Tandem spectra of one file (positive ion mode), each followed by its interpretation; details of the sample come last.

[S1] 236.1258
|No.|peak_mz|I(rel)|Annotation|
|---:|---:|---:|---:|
|1|55.0179|261|C3H3O+|
|2|55.0544|332|C4H7+|
|3|57.0702|288|C4H9+|
|4|79.0536|308|C6H7+|
|5|81.0696|426|C6H9+|
|6|110.0598|323|C6H8NO+|
|7|111.0443|532|C6H7O2+|
|8|124.0755|254|C7H10NO+|
|9|136.0402|367|C7H6NO2+|
|10|138.0552|551|C7H8NO2+|
|11|152.0705|750|C8H10NO2+|
|12|153.0535|234||
|13|180.0659|999|C9H10NO3+|
|14|236.1287|274|precursor|
Interpretation: C13H18NO3+; most likely C13H17NO3 as [M+H]+. No structure assigned. (p = 0.92). Eluted at 14.7 min.

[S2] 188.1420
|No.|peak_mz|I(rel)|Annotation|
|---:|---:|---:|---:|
|1|131.0861|214|C10H11+|
|2|143.0856|90|C11H11+|
|3|145.0884|269|C10H11N+•|
|4|146.0960|120|C10H12N+|
|5|147.1052|89|C10H13N+•|
|6|148.1139|87||
|7|156.0942|379|C12H12+•|
|8|160.1118|90|C11H14N+|
|9|171.1175|588|C13H15+|
|10|172.1199|95||
|11|173.1335|405||
|12|174.1283|167|C12H16N+|
|13|175.1355|139|C12H17N+•|
|14|188.1439|999|precursor|
Interpretation: Tentative composition C13H18N+. (p = 0.82). Eluted at 12.4 min.

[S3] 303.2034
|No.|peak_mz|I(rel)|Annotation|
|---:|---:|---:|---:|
|1|58.0648|436|C3H8N+|
|2|98.0966|94|C6H12N+|
|3|150.1282|999|C10H16N+|
|4|151.1318|101||
|5|152.1076|232|C9H14NO+|
|6|160.1115|104|C11H14N+|
|7|189.1396|95|C12H17N2+|
|8|202.1227|388|C13H16NO+|
|9|226.1599|110|C16H20N+|
|10|235.1431|99|C13H19N2O2+|
|11|244.1704|139|C16H22NO+|
|12|285.1966|727|C18H25N2O+|
|13|286.1931|124||
|14|303.2065|443|precursor|
Interpretation: Tentative composition C18H27N2O2+. (p = 0.58). Eluted at 12.9 min.

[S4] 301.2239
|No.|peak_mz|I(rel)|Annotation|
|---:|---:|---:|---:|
|1|58.0648|180|C3H8N+|
|2|98.0964|260|C6H12N+|
|3|138.1275|101|C9H16N+|
|4|150.1281|858|C10H16N+|
|5|164.1066|223|C10H14NO+|
|6|228.1749|114|C16H22N+|
|7|242.1181|88||
|8|244.1695|204|C16H22NO+|
|9|245.1646|84|C15H21N2O+|
|10|283.1802|100||
|11|284.1982|148||
|12|285.2318|188||
|13|286.1666|87||
|14|301.2280|999|precursor|
Interpretation: C19H29N2O+ fits the precursor and fragments; [M+H]+ of C19H28N2O. Structure not assigned. Eluted at 12.2 min.

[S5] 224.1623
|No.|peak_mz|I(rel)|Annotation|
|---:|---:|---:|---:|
|1|57.0704|34||
|2|73.0649|246|C4H9O+|
|3|97.9689|108||
|4|98.9849|32||
|5|101.9505|42||
|6|136.0762|33||
|7|137.0838|999|C8H11NO+•|
|8|138.0874|119||
|9|148.1124|30||
|10|150.0921|94|C9H12NO+|
|11|152.1077|52|C9H14NO+|
|12|177.1143|52||
|13|192.1389|228|C12H18NO+|
|14|193.1424|59||
Interpretation: C13H22NO2+; most likely C13H21NO2 as [M+H]+. No structure assigned. (p = 0.97). Eluted at 17.0 min.

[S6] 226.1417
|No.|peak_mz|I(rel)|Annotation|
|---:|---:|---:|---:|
|1|58.0648|569|C3H8N+|
|2|59.0486|789|C3H7O+|
|3|73.0650|260|C4H9O+|
|4|83.0489|102|C5H7O+|
|5|98.0596|259|C5H8NO+|
|6|98.0965|426|C6H12N+|
|7|108.0816|161|C7H10N+|
|8|109.0641|244|C7H9O+|
|9|122.0968|245|C8H12N+|
|10|126.0912|999|C7H12NO+|
|11|127.0943|114||
|12|138.0919|91|C8H12NO+|
|13|140.1069|389|C8H14NO+|
|14|168.1027|153|C9H14NO2+|
Interpretation: Composition C12H20NO3+; not identified further. (p = 0.98). Eluted at 13.3 min.

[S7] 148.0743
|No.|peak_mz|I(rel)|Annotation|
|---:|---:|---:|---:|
|1|77.0383|583|C6H5+|
|2|79.0538|700|C6H7+|
|3|86.0064|54||
|4|92.0474|50||
|5|94.0653|77|C6H8N+|
|6|107.0497|477|C7H7O+|
|7|107.0858|70||
|8|108.0533|57||
|9|108.0815|126||
|10|109.0760|51||
|11|111.9657|49||
|12|120.0807|120|C8H10N+|
|13|122.0965|94||
|14|148.0759|999|precursor|
Interpretation: Composition C9H10NO+; not identified further. (p = 1.00). Eluted at 15.1 min.

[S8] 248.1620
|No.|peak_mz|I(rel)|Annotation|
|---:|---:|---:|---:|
|1|55.0563|83||
|2|73.0647|256|C4H9O+|
|3|84.9596|124||
|4|98.0966|219|C6H12N+|
|5|123.0898|120||
|6|129.0137|83||
|7|178.1583|113|C12H20N+|
|8|190.1233|154|C12H16NO+|
|9|192.1394|215|C12H18NO+|
|10|204.0279|122||
|11|205.1453|405|C13H19NO+•|
|12|207.9350|306||
|13|230.1550|635|C15H20NO+|
|14|248.1651|999|precursor|
Interpretation: Composition C15H22NO2+; not identified further. (p = 0.96). Eluted at 15.2 min.

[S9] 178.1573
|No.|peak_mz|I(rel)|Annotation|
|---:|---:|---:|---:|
|1|55.0542|88|C4H7+|
|2|56.9642|237||
|3|58.0649|122|C3H8N+|
|4|69.0698|83|C5H9+|
|5|82.0653|152|C5H8N+|
|6|93.0695|98|C7H9+|
|7|98.9844|110||
|8|105.0703|119|C8H9+|
|9|119.0857|237|C9H11+|
|10|121.1014|105|C9H13+|
|11|122.0967|476|C8H12N+|
|12|133.1017|102|C10H13+|
|13|136.1127|82|C9H14N+|
|14|178.1594|999|precursor|
Interpretation: C12H20N+; most likely C12H19N as [M+H]+. No structure assigned. (p = 0.91). Eluted at 11.7 min.

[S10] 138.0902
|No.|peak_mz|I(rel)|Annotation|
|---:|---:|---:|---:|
|1|67.0542|29|C5H7+|
|2|77.0382|15|C6H5+|
|3|80.9741|23||
|4|91.0547|15|C7H7+|
|5|93.0700|37|C7H9+|
|6|94.0652|68|C6H8N+|
|7|95.0731|147||
|8|96.0800|25|C6H10N+|
|9|98.9846|59||
|10|108.0813|17|C7H10N+|
|11|110.0969|46|C7H12N+|
|12|122.0610|12|C7H8NO+|
|13|123.0670|25|C7H9NO+•|
|14|138.0921|999|precursor|
Interpretation: C8H12NO+; most likely C8H11NO as [M+H]+. No structure assigned. Likely class: Pyridines and derivatives. (p = 0.94). Eluted at 17.0 min.

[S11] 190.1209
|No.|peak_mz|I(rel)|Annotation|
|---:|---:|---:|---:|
|1|81.0700|45|C6H9+|
|2|109.0646|24|C7H9O+|
|3|132.0806|23|C9H10N+|
|4|146.0974|48|C10H12N+|
|5|147.1047|61|C10H13N+•|
|6|148.1101|23||
|7|160.0758|29|C10H10NO+|
|8|162.1284|453|C11H16N+|
|9|163.1320|49||
|10|172.1122|55|C12H14N+|
|11|174.0907|31|C11H12NO+|
|12|175.0993|394|C11H13NO+•|
|13|176.1024|48||
|14|190.1232|999|precursor|
Interpretation: Composition C12H16NO+; not identified further. (p = 0.99). Eluted at 17.0 min.

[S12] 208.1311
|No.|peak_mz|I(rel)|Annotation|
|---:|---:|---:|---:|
|1|84.9598|97||
|2|138.0920|267|C8H12NO+|
|3|139.0947|37||
|4|162.1283|162|C11H16N+|
|5|165.1153|72||
|6|175.0995|169|C11H13NO+•|
|7|176.1031|31||
|8|190.1235|999|C12H16NO+|
|9|191.1265|165||
|10|208.1339|138|precursor|
Interpretation: Composition C12H18NO2+; not identified further. (p = 0.99). Eluted at 17.0 min.

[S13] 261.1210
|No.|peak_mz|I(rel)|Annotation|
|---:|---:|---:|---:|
|1|57.0682|77||
|2|58.0649|64|C3H8N+|
|3|84.0447|68|C4H6NO+|
|4|86.0598|289|C4H8NO+|
|5|98.0964|122|C6H12N+|
|6|113.0968|70|C7H13O+|
|7|114.0554|317|C5H8NO2+|
|8|120.0807|999|C8H10N+|
|9|121.0842|115||
|10|162.1288|63|C11H16N+|
|11|165.1011|216||
|12|170.0680|231|C7H10N2O3+•|
|13|187.1232|66|C12H15N2+|
|14|206.1547|127||
Interpretation: Composition C14H17N2O3+; not identified further. Likely class: Carboxylic acids and derivatives. (p = 1.00). Eluted at 11.5 min.

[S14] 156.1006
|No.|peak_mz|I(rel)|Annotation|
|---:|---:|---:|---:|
|1|55.0540|247|C4H7+|
|2|56.9653|425||
|3|58.0643|226|C3H8N+|
|4|60.0446|557|C2H6NO+|
|5|72.9374|351||
|6|84.0443|999|C4H6NO+|
|7|93.0709|543|C7H9+|
|8|95.0858|415|C7H11+|
|9|98.0584|249||
|10|105.0703|445||
|11|115.0545|249||
|12|119.0862|230||
|13|142.0769|228||
|14|144.0805|421||
Interpretation: Composition C8H14NO2+; not identified further. (p = 0.99). Eluted at 12.6 min.
Possible structures for C8H13NO2 [M+H]+ (probability): Bemegride, CCC1(C)CC(=O)NC(=O)C1, p=13%; 5-(hydroxymethyl)-3-prop-2-enylpyrrolidin-2-one, C=CCC1CC(CO)NC1=O, p=6%; other, p=81%

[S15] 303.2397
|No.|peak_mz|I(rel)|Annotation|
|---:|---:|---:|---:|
|1|58.0643|39||
|2|98.0961|65|C6H12N+|
|3|119.0863|37||
|4|138.1277|40|C9H16N+|
|5|148.1126|62|C10H14N+|
|6|150.1281|999|C10H16N+|
|7|151.1298|135||
|8|178.1223|40|C11H16NO+|
|9|181.1590|42|C12H21O+|
|10|228.1753|117|C16H22N+|
|11|246.1849|74|C16H24NO+|
|12|265.2524|34||
|13|285.2318|94|C19H29N2+|
|14|303.2429|527|precursor|
Interpretation: Ion C19H31N2O+; neutral C19H30N2O, RDBE 6; structure open. Eluted at 17.2 min.

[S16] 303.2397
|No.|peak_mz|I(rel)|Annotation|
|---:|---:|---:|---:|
|1|58.0646|66|C3H8N+|
|2|98.0962|91|C6H12N+|
|3|119.0845|36||
|4|123.0802|35||
|5|148.1143|35||
|6|150.1281|999|C10H16N+|
|7|151.1317|70||
|8|152.1078|105|C9H14NO+|
|9|164.1063|43|C10H14NO+|
|10|188.1454|50||
|11|228.1745|73|C16H22N+|
|12|246.1852|71|C16H24NO+|
|13|285.2316|103|C19H29N2+|
|14|303.2420|402|precursor|
Interpretation: Level 4: C19H30N2O | [M+H]+. Eluted at 14.5 min.

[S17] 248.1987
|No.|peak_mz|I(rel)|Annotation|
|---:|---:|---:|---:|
|1|59.0488|108|C3H7O+|
|2|134.0962|54|C9H12N+|
|3|149.1207|32||
|4|150.1272|61|C10H16N+|
|5|173.1322|59|C13H17+|
|6|174.1266|54||
|7|177.1176|47||
|8|190.1596|999|C13H20N+|
|9|191.1624|202||
|10|192.1391|50|C12H18NO+|
|11|231.1853|47||
|12|232.1705|34||
|13|248.2014|191|precursor|
Interpretation: Composition C16H26NO+; not identified further. (p = 0.98). Eluted at 12.2 min.

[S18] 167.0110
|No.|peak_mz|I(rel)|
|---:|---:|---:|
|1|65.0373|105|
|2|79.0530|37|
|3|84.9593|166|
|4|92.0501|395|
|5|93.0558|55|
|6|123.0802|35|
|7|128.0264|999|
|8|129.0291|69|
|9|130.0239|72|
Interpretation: No confident match or formula. Eluted at 18.8 min.

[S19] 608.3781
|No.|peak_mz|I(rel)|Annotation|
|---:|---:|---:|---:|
|1|87.0437|88|C4H7O2+|
|2|89.0599|999|C4H9O2+ from *CCOCCO|
|3|90.0626|63||
|4|131.0708|39||
|5|133.0861|679|C6H13O3+ from *CCOCCOCCO|
|6|134.0893|41||
|7|177.1126|237|C8H17O4+ from *CCOCCOCCOCCO|
|8|221.1395|37||
|9|591.3550|30||
Interpretation: HO-PEG13-OH, OCCOCCOCCOCCOCCOCCOCCOCCOCCOCCOCCOCCOCCO; C26H54O14, [M+NH4]+. No standard was run. Likely class: Organooxygen compounds. (p = 0.97). Eluted at 12.0 min.
Possible structures for C26H54O14 [M+NH4]+ (probability): HO-PEG13-OH, OCCOCCOCCOCCOCCOCCOCCOCCOCCOCCOCCOCCOCCO, p=97%; other, p=3%

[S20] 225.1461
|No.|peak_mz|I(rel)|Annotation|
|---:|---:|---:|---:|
|1|55.0539|857|C4H7+|
|2|69.0695|604|C5H9+|
|3|79.0539|449|C6H7+|
|4|81.0716|286||
|5|83.0488|336|C5H7O+|
|6|97.0639|330|C6H9O+|
|7|105.0699|545|C8H9+|
|8|107.0489|404|C7H7O+|
|9|107.0856|999|C8H11+|
|10|133.0653|479||
|11|145.1016|460|C11H13+|
|12|147.1170|281|C11H15+|
|13|209.1545|434||
|14|225.1482|904|precursor|
Interpretation: Composition C13H21O3+; not identified further. (p = 0.98). Eluted at 18.7 min.
Possible structures for C13H20O3 [M+H]+ (probability): Methyl jasmonate, CCC=CCC1C(=O)CCC1CC(=O)OC, p=13%; CCC=CCC1C(=O)CCC1CCC(=O)O, p=11%; other, p=76%

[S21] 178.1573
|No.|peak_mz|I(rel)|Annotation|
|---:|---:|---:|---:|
|1|55.0541|96|C4H7+|
|2|56.9644|103||
|3|58.0650|150|C3H8N+|
|4|69.0700|47|C5H9+|
|5|98.9850|88||
|6|105.0701|205|C8H9+|
|7|119.0863|328|C9H11+|
|8|120.0888|53||
|9|121.1016|313|C9H13+|
|10|122.0970|999|C8H12N+|
|11|123.1004|120||
|12|133.1014|51|C10H13+|
|13|136.1121|67|C9H14N+|
|14|178.1596|615|precursor|
Interpretation: C12H20N+; most likely C12H19N as [M+H]+. No structure assigned. (p = 0.92). Eluted at 12.5 min.

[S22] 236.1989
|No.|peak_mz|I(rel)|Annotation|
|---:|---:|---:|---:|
|1|55.0541|37||
|2|57.0697|79|C4H9+|
|3|59.0493|102|C3H7O+|
|4|97.1016|44|C7H13+|
|5|111.0438|96||
|6|119.0850|36||
|7|122.0966|37||
|8|135.0431|37||
|9|178.1592|999|C12H20N+|
|10|179.1626|130||
|11|181.0493|46||
|12|218.1918|83||
Interpretation: Composition C15H26NO+; not identified further. (p = 0.99). Eluted at 13.8 min.

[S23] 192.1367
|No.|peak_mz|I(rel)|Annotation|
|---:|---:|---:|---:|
|1|55.0543|78|C4H7+|
|2|72.9375|40||
|3|109.0888|46||
|4|113.9632|41||
|5|122.0967|78|C8H12N+|
|6|135.0448|34||
|7|137.0841|192|C8H11NO+•|
|8|138.0895|64||
|9|149.1208|50|C10H15N+•|
|10|150.0917|72|C9H12NO+|
|11|152.1073|36|C9H14NO+|
|12|159.1048|55|C11H13N+•|
|13|162.0922|177|C10H12NO+|
|14|192.1391|999|precursor|
Interpretation: Composition C12H18NO+; not identified further. (p = 0.99). Eluted at 16.3 min.

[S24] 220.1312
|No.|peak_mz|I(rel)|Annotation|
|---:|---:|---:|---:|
|1|73.0647|374|C4H9O+|
|2|97.9695|84||
|3|122.0970|52|C8H12N+|
|4|136.0765|59|C8H10NO+|
|5|137.0838|999|C8H11NO+•|
|6|150.0912|138|C9H12NO+|
|7|152.1077|72|C9H14NO+|
|8|164.1435|47|C11H18N+|
|9|177.1156|87||
|10|192.1390|436|C12H18NO+|
|11|220.1332|91|precursor|
Interpretation: Composition C13H18NO2+; not identified further. (p = 0.97). Eluted at 16.9 min.

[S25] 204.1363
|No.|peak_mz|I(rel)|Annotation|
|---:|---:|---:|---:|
|1|84.9596|310||
|2|171.1048|999|C12H13N+•|
|3|172.1075|191||
|4|186.1276|217|C13H16N+|
|5|187.1321|56||
Interpretation: C13H18NO+; most likely C13H17NO as [M+H]+. No structure assigned. Likely class: Indoles and derivatives. (p = 0.97). Eluted at 18.4 min.

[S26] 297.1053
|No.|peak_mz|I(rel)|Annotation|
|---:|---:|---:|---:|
|1|56.0499|41||
|2|73.0648|104||
|3|98.0963|46||
|4|108.0448|41|C6H6NO+|
|5|116.0704|140|C5H10NO2+|
|6|134.0811|123|C5H12NO3+|
|7|136.0396|999|C7H6NO2+|
|8|137.0426|76||
|9|164.0345|368|C8H6NO3+|
|10|217.1337|53||
|11|241.1716|70||
|12|251.1031|47|C12H15N2O4+|
|13|269.1649|47||
|14|282.1342|59||
Interpretation: C13H16N2O6, [M+H]+: methyl 2-[(3-formamido-2-hydroxybenzoyl)amino]-3-hydroxybutanoate or an isomer (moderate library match). c1(C(=O)NC(C(=O)OC)C(C)O)cccc(NC=O)c1O. Class: Benzenoids > Benzene and substituted derivatives. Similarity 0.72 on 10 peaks. Eluted at 13.1 min.

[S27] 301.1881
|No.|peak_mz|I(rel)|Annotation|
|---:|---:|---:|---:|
|1|58.0647|258|C3H8N+|
|2|98.0964|230|C6H12N+|
|3|150.1279|999|C10H16N+|
|4|152.1068|197|C9H14NO+|
|5|154.1230|66|C9H16NO+|
|6|164.1069|372|C10H14NO+|
|7|182.1165|71||
|8|217.1356|93||
|9|241.1697|77|C16H21N2+|
|10|273.1958|64|C17H25N2O+|
|11|283.1801|86|C18H23N2O+|
|12|285.1955|296||
|13|285.2310|83||
|14|301.1916|794|precursor|
Interpretation: Tentative composition C18H25N2O2+. (p = 0.82). Eluted at 13.3 min.

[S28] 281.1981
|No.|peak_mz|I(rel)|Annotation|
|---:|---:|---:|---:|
|1|251.1549|911|C17H19N2+|
|2|252.1574|281||
|3|265.1703|39|C18H21N2+|
|4|266.1781|298|C18H22N2+•|
|5|267.1801|82||
|6|281.2019|999|precursor|
Interpretation: Composition C19H25N2+; not identified further. (p = 0.95). Eluted at 17.2 min.

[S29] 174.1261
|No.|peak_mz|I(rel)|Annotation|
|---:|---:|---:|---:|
|1|91.0548|105|C7H7+|
|2|105.0701|64|C8H9+|
|3|117.0564|49||
|4|118.0588|56||
|5|131.0737|101|C9H9N+•|
|6|132.0809|157|C9H10N+|
|7|144.0810|169|C10H10N+|
|8|145.0880|274|C10H11N+•|
|9|146.0951|89||
|10|158.0973|716|C11H12N+|
|11|159.1038|999|C11H13N+•|
|12|159.1975|72||
|13|160.1074|153||
|14|174.1264|487|precursor|
Interpretation: Composition C12H16N+; not identified further. (p = 1.00). Eluted at 18.8 min.

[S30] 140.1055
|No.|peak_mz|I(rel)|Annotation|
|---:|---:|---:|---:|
|1|55.0541|352|C4H7+|
|2|56.9641|47||
|3|58.0648|739|C3H8N+|
|4|67.0538|338|C5H7+|
|5|69.0700|46|C5H9+|
|6|83.0492|106|C5H7O+|
|7|93.0706|63|C7H9+|
|8|95.0860|999|C7H11+|
|9|96.0888|100||
|10|97.1017|52|C7H13+|
|11|98.0966|92|C6H12N+|
|12|98.9844|95||
|13|123.0806|214|C8H11O+|
|14|140.1070|397|precursor|
Interpretation: Composition C8H14NO+; not identified further. (p = 1.00). Eluted at 12.7 min.

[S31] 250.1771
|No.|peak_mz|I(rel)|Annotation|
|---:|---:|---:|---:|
|1|58.0642|126|C3H8N+|
|2|59.0488|170|C3H7O+|
|3|73.0646|243|C4H9O+|
|4|124.0755|111|C7H10NO+|
|5|149.1195|198|C10H15N+•|
|6|150.1278|999|C10H16N+|
|7|151.1000|90||
|8|151.1310|213||
|9|152.1073|717|C9H14NO+|
|10|164.1440|172|C11H18N+|
|11|177.1165|173||
|12|192.1390|455|C12H18NO+|
|13|194.1184|287|C11H16NO2+|
|14|232.1713|304||
Interpretation: Composition C15H24NO2+; not identified further. (p = 0.92). Eluted at 11.6 min.

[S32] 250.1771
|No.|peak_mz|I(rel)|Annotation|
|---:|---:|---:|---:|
|1|55.0542|50|C4H7+|
|2|58.0644|53|C3H8N+|
|3|59.0488|599|C3H7O+|
|4|97.1024|143||
|5|98.1042|61||
|6|147.1183|62||
|7|149.1203|57||
|8|150.1270|129|C10H16N+|
|9|164.1438|591|C11H18N+|
|10|165.1491|92||
|11|177.1144|103||
|12|192.1393|999|C12H18NO+|
|13|193.1420|195||
|14|232.1711|111||
Interpretation: Composition C15H24NO2+; not identified further. (p = 0.94). Eluted at 13.0 min.

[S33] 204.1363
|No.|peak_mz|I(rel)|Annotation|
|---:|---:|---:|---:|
|1|84.9597|239||
|2|107.0493|49|C7H7O+|
|3|148.0764|999|C9H10NO+|
|4|149.0792|168||
Interpretation: Composition C13H18NO+; not identified further. (p = 0.99). Eluted at 15.0 min.

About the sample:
Species: Streptomyces sp.
Study design: An endophytic Streptomyces strain from Citrus was cultured in two media and analysed by LC-MS for molecular networking. Culture broth (Meio) and mycelium (Micelio) extracts, some with XAD resin, were compared.
Sample: strain: CBMAI 2043; material: mycelium
Study: Endophytic Streptomyces sp. CBMAI 2043
